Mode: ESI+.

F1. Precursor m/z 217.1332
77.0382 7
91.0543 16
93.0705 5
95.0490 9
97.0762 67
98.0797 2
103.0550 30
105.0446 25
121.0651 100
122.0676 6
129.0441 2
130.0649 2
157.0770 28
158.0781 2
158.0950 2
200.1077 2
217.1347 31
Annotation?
Likely formula C13H16N2O ([M+H]+, ion C13H17N2O+). RT = 3.6 min.
Peaks:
- 77.0382 = C6H5+
- 91.0543 = C7H7+
- 93.0705 = C7H9+
- 95.0490 = C6H7O+
- 97.0762 = C5H9N2+
- 103.0550 = C8H7+
- 105.0446 = C6H5N2+
- 121.0651 = C8H9O+ (loss of C5H8N2)
- 157.0770 = C10H9N2+ (loss of C3H8O)
- 217.1347 = C13H17N2O+ precursor

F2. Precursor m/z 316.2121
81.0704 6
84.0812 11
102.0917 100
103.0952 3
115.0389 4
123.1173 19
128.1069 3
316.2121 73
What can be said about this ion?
Likely formula C16H29NO5 ([M+H]+, ion C16H30NO5+). Likely class: Fatty Acyls. RT = 3.5 min.
Ranked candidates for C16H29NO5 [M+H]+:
- COC(=O)CCC(=O)OCCN1C(C)(C)CC(O)CC1(C)C: 0.11
- CC1(C)CC(OC(=O)CCCC(=O)O)CC(C)(C)N1CCO (in silico): 0.03
- COC(=O)CCC(=O)OC1CC(C)(C)N(CCO)C(C)(C)C1 (in silico): 0.03
- not listed: 0.83
Peaks:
- 81.0704 = C6H9+
- 84.0812 = C5H10N+
- 102.0917 = C5H12NO+
- 123.1173 = C9H15+
- 316.2121 = C16H30NO5+ precursor

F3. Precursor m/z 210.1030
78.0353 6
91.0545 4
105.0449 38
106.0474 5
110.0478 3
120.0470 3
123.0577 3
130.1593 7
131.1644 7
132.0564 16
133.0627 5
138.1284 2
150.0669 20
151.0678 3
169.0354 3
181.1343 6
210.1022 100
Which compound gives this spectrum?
Likely formula C13H11N3 ([M+H]+, ion C13H12N3+). RT = 3.4 min.
Peaks:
- 91.0545 = C7H7+
- 105.0449 = C6H5N2+
- 132.0564 = C7H6N3+ (loss of C6H6)
- 210.1022 = C13H12N3+ precursor

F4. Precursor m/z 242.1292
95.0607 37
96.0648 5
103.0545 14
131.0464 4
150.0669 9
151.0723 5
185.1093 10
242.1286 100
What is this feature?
Likely formula C14H15N3O ([M+H]+, ion C14H16N3O+). RT = 3.3 min.
Ranked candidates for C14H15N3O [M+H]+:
- N-[2-(1H-imidazol-5-yl)ethyl]-3-phenylprop-2-enamide, O=C(C=Cc1ccccc1)NCCc1cnc[nH]1: 0.11
- not listed: 0.89
Peaks:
- 95.0607 = C5H7N2+
- 103.0545 = C8H7+
- 150.0669 = C7H8N3O+ (loss of C7H8)
- 242.1286 = C14H16N3O+ precursor

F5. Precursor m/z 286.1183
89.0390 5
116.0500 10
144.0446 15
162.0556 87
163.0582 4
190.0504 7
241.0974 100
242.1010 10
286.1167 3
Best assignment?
Likely formula C15H15N3O3 ([M+H]+, ion C15H16N3O3+). RT = 3.6 min.
Ranked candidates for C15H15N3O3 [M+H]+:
- NC(=O)C1CCCN1C(=O)c1cc(=O)c2ccccc2[nH]1 (in silico): 0.10
- not listed: 0.90
Peaks:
- 89.0390 = C7H5+
- 116.0500 = C8H6N+
- 144.0446 = C9H6NO+
- 162.0556 = C9H8NO2+
- 190.0504 = C10H8NO3+ (loss of C5H8N2)
- 241.0974 = C14H13N2O2+ (loss of CH3NO)
- 286.1167 = C15H16N3O3+ precursor

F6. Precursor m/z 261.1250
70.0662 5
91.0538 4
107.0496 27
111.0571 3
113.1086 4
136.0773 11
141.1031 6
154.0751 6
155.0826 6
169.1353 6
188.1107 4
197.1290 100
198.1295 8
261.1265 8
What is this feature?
Level 3: C14H16N2O3 | [M+H]+ | cyclo(tyrosyl-prolyl) or isomer | O=C1C(Cc2ccc(O)cc2)N=C(O)C2CCCN12. RT = 3.0 min.
Peaks:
- 70.0662 = C4H8N+
- 107.0496 = C7H7O+
- 136.0773 = C8H10NO+
- 141.1031 = C7H13N2O+
- 155.0826 = C7H11N2O2+
- 261.1265 = C14H17N2O3+ precursor

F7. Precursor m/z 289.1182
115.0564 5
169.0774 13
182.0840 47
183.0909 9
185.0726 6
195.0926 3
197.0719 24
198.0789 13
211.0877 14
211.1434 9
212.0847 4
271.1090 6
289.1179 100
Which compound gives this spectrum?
Likely formula C15H16N2O4 ([M+H]+, ion C15H17N2O4+). RT = 3.4 min.
Ranked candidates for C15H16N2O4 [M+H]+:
- OCC(O)C(O)C(O)c1nccc2c1[nH]c1ccccc12 (in silico): 0.15
- not listed: 0.85
Peaks:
- 169.0774 = C11H9N2+
- 182.0840 = C12H10N2+•
- 185.0726 = C11H9N2O+
- 195.0926 = C13H11N2+ (loss of C2H6O4)
- 197.0719 = C12H9N2O+ (loss of C3H8O3)
- 198.0789 = C12H10N2O+•
- 211.0877 = C13H11N2O+ (loss of C2H6O3)
- 271.1090 = C15H15N2O3+ (loss of H2O)
- 289.1179 = C15H17N2O4+ precursor

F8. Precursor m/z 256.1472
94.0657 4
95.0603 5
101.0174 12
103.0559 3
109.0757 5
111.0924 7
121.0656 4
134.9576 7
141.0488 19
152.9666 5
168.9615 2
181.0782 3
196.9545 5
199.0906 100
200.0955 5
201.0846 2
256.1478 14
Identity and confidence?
No annotation. RT = 3.3 min

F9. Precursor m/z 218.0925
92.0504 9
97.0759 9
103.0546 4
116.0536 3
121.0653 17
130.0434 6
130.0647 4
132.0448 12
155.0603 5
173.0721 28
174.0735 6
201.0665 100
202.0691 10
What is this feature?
Likely formula C11H11N3O2 ([M+H]+, ion C11H12N3O2+). RT = 3.1 min.
Ranked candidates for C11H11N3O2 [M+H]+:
- 3-(4-oxo-3H-quinazolin-2-yl)propanamide, NC(=O)CCc1nc2ccccc2c(=O)[nH]1: 0.19
- not listed: 0.81
Peaks:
- 92.0504 = C6H6N+
- 97.0759 = C5H9N2+
- 103.0546 = C8H7+
- 121.0653 = C8H9O+ (loss of C3H3N3O)
- 132.0448 = C8H6NO+ (loss of C3H6N2O)
- 155.0603 = C10H7N2+ (loss of CH5NO2)
- 173.0721 = C10H9N2O+ (loss of CH3NO)
- 201.0665 = C11H9N2O2+ (loss of NH3)

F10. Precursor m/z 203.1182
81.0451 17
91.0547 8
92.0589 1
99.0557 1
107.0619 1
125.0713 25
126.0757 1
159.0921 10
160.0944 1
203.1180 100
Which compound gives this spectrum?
Likely formula C12H14N2O ([M+H]+, ion C12H15N2O+). RT = 3.1 min.
Peaks:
- 81.0451 = C4H5N2+
- 91.0547 = C7H7+
- 125.0713 = C6H9N2O+ (loss of C6H6)
- 159.0921 = C10H11N2+ (loss of C2H4O)
- 203.1180 = C12H15N2O+ precursor

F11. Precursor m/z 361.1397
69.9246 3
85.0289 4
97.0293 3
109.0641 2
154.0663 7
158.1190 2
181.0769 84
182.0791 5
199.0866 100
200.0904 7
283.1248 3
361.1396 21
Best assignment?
The ion is C18H21N2O6+. RT = 3.6 min.
Peaks:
- 85.0289 = C4H5O2+
- 154.0663 = C11H8N+
- 181.0769 = C12H9N2+
- 199.0866 = C12H11N2O+
- 361.1396 = C18H21N2O6+ precursor

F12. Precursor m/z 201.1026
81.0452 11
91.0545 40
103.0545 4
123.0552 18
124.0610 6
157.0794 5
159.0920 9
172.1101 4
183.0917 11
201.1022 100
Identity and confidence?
Likely formula C12H12N2O ([M+H]+, ion C12H13N2O+). Likely class: Organooxygen compounds. RT = 3.2 min.
Ranked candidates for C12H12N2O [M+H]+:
- 1-(2-benzyl-1H-imidazol-5-yl)ethanone, CC(=O)c1cnc(Cc2ccccc2)[nH]1: 0.13
- 1-(5-benzyl-1H-pyrazol-3-yl)ethanone, CC(=O)c1cc(Cc2ccccc2)[nH]n1: 0.05
- not listed: 0.82
Peaks:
- 81.0452 = C4H5N2+
- 91.0545 = C7H7+
- 103.0545 = C8H7+ (loss of C4H6N2O)
- 123.0552 = C6H7N2O+ (loss of C6H6)
- 159.0920 = C10H11N2+ (loss of C2H2O)
- 183.0917 = C12H11N2+ (loss of H2O)
- 201.1022 = C12H13N2O+ precursor

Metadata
Species: Streptomyces sp. BRA-346
Mass spectrometer: ESI-qQTOF Impact II
Treatment: ampicillin
Medium: A1 medium
Dose: 100 ug/ml
Title: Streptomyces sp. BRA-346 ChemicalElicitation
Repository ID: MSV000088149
